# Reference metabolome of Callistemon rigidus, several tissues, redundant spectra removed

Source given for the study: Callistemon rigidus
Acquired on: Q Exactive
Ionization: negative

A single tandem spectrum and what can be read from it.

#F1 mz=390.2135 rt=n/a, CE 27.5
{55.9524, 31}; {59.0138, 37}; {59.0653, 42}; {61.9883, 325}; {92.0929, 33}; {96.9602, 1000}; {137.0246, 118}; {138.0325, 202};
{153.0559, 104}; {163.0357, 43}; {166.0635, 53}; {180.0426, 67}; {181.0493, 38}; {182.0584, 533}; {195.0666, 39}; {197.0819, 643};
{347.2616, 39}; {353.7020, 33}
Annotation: No annotation.
